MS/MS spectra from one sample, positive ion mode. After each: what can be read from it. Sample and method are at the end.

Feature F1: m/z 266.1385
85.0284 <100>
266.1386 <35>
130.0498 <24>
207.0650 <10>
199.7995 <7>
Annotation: Ion formula C14H20NO4+; adduct and structure open. It comes off at 123 s.
Peaks: m/z 85.0284 C4H5O2+; m/z 130.0498 C5H8NO3+; m/z 207.0650 C11H11O4+; m/z 266.1386 C14H20NO4+ (precursor)

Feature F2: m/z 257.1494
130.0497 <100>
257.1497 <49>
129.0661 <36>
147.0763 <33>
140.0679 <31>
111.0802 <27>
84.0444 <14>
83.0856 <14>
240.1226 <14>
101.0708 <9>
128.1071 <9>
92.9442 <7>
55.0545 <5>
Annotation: C12H21N2O4+; most likely C12H20N2O4 as [M+H]+. No structure assigned. Likely class: Carboxylic acids and derivatives. It comes off at 161 s.
Peaks: m/z 55.0545 C4H7+; m/z 83.0856 C6H11+; m/z 84.0444 C4H6NO+; m/z 101.0708 C4H9N2O+; m/z 111.0802 C7H11O+; m/z 128.1071 C7H14NO+; m/z 129.0661 C5H9N2O2+; m/z 130.0497 C5H8NO3+; m/z 147.0763 C5H11N2O3+; m/z 240.1226 C12H18NO4+; m/z 257.1497 C12H21N2O4+ (precursor)
Possible structures for C12H20N2O4 [M+H]+ (probability): N(2)-[(2E)-3-methylhex-2-enoyl]-glutamine, CCCC(C)=CC(=O)NC(CCC(N)=O)C(=O)O 0.17; 5-amino-2-(hept-2-enoylamino)-5-oxopentanoic acid, CCCCC=CC(=O)NC(CCC(N)=O)C(=O)O (in silico) 0.06; none of these 0.77

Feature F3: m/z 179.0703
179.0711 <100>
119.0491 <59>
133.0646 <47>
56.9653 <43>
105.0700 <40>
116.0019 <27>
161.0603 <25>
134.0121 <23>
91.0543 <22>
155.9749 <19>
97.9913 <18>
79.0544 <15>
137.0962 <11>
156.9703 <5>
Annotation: Ion formula C10H11O3+; adduct and structure open. Possibly formed in the source. It comes off at 181 s.
Peaks: m/z 79.0544 C6H7+; m/z 91.0543 C7H7+; m/z 105.0700 C8H9+; m/z 119.0491 C8H7O+; m/z 133.0646 C9H9O+; m/z 161.0603 C10H9O2+; m/z 179.0711 C10H11O3+ (precursor)

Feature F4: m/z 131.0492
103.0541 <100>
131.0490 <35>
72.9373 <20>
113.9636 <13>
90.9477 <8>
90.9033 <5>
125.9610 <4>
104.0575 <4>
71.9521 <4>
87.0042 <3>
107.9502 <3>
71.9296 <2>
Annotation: Ion formula C9H7O+; adduct and structure open. It comes off at 184 s.
Peaks: m/z 103.0541 C8H7+; m/z 131.0490 C9H7O+ (precursor)
Possible structures for C9H8O2 [M+H-H2O]+ (probability): Cinnamic acid, O=C(O)C=Cc1ccccc1 0.14; none of these 0.86

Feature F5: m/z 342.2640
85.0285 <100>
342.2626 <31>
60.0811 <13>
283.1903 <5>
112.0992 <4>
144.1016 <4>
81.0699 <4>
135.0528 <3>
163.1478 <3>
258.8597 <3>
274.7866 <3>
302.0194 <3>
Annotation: Level 3: CAR 12:1 | C19H35NO4 | [M+H]+. The chain is known only by its carbons and double bonds. It comes off at 300 s.
Peaks: m/z 60.0811 C3H10N+; m/z 85.0285 C4H5O2+; m/z 283.1903 C16H27O4+; m/z 342.2626 C19H36NO4+ (precursor)

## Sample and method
Source: Homo sapiens
Instrument: Q Exactive
Material: blood plasma
Clinical group: sleep deprivation
Extract: methanol-water (4:1)
Sampling clock time: 17:20
Time: Visit1
Method: C18 positive mode Q Exactive
Title: ONR Primary - Human-Plasma
Tags: GNPS, metabolomics, sleep, humans
MassIVE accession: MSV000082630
